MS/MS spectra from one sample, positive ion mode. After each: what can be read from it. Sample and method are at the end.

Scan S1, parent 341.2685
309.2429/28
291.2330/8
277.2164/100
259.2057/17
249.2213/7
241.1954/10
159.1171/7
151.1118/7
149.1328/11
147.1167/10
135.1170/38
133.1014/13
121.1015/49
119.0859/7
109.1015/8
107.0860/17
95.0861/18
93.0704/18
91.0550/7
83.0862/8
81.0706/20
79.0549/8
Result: Likely formula C20H36O4 ([M+H]+, ion C20H37O4+). Class: Fatty Acyls. Observed at 462 s.
Structure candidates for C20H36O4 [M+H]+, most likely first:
- dimethyl (E)-octadec-9-enedioate, COC(=O)CCCCCCCC=CCCCCCCCC(=O)OC 0.43
- other 0.57

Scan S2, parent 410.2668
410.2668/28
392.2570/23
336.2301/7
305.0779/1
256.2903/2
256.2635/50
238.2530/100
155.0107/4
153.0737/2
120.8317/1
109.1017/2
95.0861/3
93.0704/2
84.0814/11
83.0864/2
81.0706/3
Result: [M+H]+ of LPE O-14:1, C19H40NO6P. Observed at 341 s.

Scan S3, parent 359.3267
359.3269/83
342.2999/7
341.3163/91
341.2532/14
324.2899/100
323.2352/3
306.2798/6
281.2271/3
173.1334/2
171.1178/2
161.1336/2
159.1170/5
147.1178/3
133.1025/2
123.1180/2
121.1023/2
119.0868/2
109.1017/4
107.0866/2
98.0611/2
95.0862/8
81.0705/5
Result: Assigned ions: 341.3163 C20H41N2O2+, 324.2899 C20H38NO2+, 306.2798 C20H36NO+, 159.1170 C12H15+, 95.0862 C7H11+, 81.0705 C6H9+. Likely formula C20H42N2O3 ([M+H]+, ion C20H43N2O3+). Observed at 275 s.
Structure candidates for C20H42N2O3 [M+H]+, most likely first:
- NCCCCNC(=O)CCCCCCCCC(O)CCCCCCO (in silico) 0.08
- NCCCCNC(=O)CCCCCCCC(O)CCCCCCCO (in silico) 0.07
- other 0.85

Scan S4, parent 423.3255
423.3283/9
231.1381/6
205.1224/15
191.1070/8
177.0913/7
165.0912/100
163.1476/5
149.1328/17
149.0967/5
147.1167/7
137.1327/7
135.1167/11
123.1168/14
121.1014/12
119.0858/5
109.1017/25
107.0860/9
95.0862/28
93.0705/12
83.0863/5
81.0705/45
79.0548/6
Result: Peaks explained: 165.0912 C10H13O2+, 95.0862 C7H11+, 81.0705 C6H9+. Composition C29H43O2+; not identified further. Class: Prenol lipids. Observed at 496 s.
Structure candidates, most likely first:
- Vatiquinone, CC(C)=CCCC(C)=CCCC(C)=CCCC(C)(O)CCC1=C(C)C(=O)C(C)=C(C)C1=O as [M+H-H2O]+ 0.30
- CC(C)=CCCC(C)=CC=CC(C)=CCCC1(C)CCc2c(C)c(O)c(C)c(C)c2O1 as [M+H]+ 0.10
- other 0.60

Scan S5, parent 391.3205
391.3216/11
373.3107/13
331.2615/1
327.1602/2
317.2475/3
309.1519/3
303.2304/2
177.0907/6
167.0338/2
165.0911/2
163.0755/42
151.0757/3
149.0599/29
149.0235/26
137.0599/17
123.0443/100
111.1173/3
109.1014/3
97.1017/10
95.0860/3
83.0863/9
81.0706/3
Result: Composition C25H43O3+; not identified further. Class: Fatty Acyls. Observed at 424 s.
Structure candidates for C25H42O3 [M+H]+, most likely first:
- 1-(3,5-dihydroxyphenyl)nonadecan-2-one, CCCCCCCCCCCCCCCCCC(=O)Cc1cc(O)cc(O)c1 0.10
- OCCCCCCCCCCC=CCCCCCCCc1cc(O)cc(O)c1 (in silico) 0.03
- other 0.87

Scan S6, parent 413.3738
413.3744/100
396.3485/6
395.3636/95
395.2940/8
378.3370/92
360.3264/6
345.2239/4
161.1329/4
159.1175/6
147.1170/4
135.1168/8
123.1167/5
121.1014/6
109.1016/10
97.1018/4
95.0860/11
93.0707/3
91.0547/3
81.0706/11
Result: Likely formula C24H48N2O3 ([M+H]+, ion C24H49N2O3+). Observed at 308 s.

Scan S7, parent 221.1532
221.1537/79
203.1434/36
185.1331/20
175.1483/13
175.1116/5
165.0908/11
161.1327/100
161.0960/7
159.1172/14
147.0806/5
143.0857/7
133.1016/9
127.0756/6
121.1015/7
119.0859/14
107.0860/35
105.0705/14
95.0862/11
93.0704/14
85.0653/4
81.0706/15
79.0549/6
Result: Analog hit: Walleminone | C=C1CC(O)C(O)C(C)C(=O)CC2C1CC2(C)C | [M+H-H2O]+ | delta -14.0157 | -CH2. That gives C14H21O2+. The link is tentative. Observed at 317 s.

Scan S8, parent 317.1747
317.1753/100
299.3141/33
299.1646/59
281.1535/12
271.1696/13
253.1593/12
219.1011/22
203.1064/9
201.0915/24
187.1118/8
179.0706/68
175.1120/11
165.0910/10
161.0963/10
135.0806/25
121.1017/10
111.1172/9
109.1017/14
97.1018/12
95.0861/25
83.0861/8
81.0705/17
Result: Composition C19H25O4+; not identified further. Observed at 334 s.

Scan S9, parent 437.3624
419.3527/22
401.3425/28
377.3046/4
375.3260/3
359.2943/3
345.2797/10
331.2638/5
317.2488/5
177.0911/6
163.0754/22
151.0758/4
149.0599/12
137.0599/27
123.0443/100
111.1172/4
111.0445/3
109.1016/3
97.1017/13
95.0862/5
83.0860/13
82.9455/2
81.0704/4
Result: Likely formula C27H48O4 ([M+H]+, ion C27H49O4+). Class: Fatty Acyls. Observed at 421 s.
Structure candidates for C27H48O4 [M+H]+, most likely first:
- CCCCCCC(O)C(O)CCCCCCCCCCCCCc1cc(O)cc(O)c1 (in silico) 0.05
- OCCCCCCCCCCCCCCCCCCCC(O)Cc1cc(O)cc(O)c1 (in silico) 0.05
- CCCCCCCCC(O)C(O)CCCCCCCCCCCc1cc(O)cc(O)c1 (in silico) 0.04
- other 0.86

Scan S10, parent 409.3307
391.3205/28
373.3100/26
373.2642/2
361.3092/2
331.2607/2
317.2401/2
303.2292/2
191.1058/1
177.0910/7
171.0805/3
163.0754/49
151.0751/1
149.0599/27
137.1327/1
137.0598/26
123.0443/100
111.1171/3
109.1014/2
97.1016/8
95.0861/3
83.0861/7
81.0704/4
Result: Likely formula C25H44O4 ([M+H]+, ion C25H45O4+). Observed at 386 s.

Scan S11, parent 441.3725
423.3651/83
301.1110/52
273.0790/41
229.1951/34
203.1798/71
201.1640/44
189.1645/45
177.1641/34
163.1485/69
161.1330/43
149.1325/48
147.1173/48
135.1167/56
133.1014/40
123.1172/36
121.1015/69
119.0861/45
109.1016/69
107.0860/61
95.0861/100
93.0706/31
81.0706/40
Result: Fragments: 203.1798 C15H23+, 109.1016 C8H13+, 95.0861 C7H11+. Composition C30H49O2+; not identified further. Class: Prenol lipids. Observed at 403 s.

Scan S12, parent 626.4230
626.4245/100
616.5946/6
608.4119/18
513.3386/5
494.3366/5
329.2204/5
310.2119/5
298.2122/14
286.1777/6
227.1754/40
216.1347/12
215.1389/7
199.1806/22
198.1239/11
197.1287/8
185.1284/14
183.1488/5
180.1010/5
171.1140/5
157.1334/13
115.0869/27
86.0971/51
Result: Main product ions: 227.1754 C12H23N2O2+, 86.0971 C5H12N+. Likely formula C30H55N7O7 ([M+H]+, ion C30H56N7O7+). Class: Carboxylic acids and derivatives. Observed at 243 s.

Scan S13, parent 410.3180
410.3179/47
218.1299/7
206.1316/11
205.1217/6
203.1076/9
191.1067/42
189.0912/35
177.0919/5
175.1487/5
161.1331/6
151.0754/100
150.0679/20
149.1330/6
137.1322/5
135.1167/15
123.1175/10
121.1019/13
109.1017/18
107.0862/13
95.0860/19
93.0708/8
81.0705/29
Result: Precursor ion composition C28H42O2+; no structure assigned. Observed at 509 s.

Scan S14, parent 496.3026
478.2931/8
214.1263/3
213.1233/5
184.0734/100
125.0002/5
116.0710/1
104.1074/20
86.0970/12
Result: [M+H]+ of PC 15:0, C23H46NO8P. Observed at 255 s.

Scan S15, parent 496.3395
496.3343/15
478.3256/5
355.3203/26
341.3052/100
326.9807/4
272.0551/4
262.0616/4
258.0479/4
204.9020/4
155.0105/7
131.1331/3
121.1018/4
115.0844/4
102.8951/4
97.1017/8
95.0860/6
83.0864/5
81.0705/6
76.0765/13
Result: Main product ions: 341.3052 C21H41O3+, 155.0105 C3H8O5P+, 97.1017 C7H13+, 95.0860 C7H11+, 81.0705 C6H9+, 76.0765 C3H10NO+. Composition C24H51NO7P+; not identified further. Class: Glycerophospholipids. Observed at 393 s.

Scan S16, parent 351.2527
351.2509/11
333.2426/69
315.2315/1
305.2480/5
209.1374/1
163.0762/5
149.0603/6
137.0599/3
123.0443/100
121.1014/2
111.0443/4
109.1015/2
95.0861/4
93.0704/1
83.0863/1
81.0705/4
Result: Level 4: C21H35O4+. Observed at 374 s.

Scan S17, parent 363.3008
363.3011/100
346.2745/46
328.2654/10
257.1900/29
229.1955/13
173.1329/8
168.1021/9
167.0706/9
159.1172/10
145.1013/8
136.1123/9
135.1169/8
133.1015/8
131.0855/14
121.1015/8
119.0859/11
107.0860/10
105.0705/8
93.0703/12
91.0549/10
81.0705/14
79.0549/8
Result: Ion formula probably C22H39N2O2+. Observed at 280 s.

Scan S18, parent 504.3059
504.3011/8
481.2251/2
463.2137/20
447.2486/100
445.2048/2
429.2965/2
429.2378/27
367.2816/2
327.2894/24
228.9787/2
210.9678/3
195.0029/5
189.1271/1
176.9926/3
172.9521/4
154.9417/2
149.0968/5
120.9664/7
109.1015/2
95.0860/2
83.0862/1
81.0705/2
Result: Likely formula C23H48NO7P ([M+Na]+, ion C23H48NNaO7P+). Class: Glycerophospholipids. Observed at 372 s.
Structure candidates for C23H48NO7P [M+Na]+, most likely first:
- CCCCCCCCCCCCCCCCC(=O)OCC(O)COP(=O)(O)OCCNC (in silico) 0.21
- other 0.79

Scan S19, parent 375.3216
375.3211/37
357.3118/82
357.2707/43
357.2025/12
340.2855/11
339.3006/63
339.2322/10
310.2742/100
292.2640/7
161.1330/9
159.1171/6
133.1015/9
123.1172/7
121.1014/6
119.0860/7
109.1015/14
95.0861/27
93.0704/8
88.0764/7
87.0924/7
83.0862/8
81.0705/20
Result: Main product ions: 357.3118 C20H41N2O3+, 310.2742 C19H36NO2+. Likely formula C20H42N2O4 ([M+H]+, ion C20H43N2O4+). Observed at 281 s.

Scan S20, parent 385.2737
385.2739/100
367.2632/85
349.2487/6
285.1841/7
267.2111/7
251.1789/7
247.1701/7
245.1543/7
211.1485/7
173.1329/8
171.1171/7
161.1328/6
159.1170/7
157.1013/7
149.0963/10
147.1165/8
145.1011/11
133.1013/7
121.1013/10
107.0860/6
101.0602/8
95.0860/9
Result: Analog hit: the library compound | CC(C=CC(=O)O)C1CCC2C3C(O)CC4CC(O)CCC4(C)C3CCC12C | [M+H-H2O]+ | delta +12.0000 | +C. Ion formula C25H37O3+. The scaffold is a hypothesis. Observed at 314 s.

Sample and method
Organism: Mus musculus
Mass spectrometer: Q Exactive
Preparation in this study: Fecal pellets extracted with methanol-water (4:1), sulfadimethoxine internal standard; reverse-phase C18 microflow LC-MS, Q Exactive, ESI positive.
Health: healthy
Time: day 8
Diet phase: returned to normal diet
Method: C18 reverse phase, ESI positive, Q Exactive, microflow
Extract: methanol-water (4:1)
Material: feces
Treatment: iron-deficient diet
Title: 09182020 Mouse diet study microflow
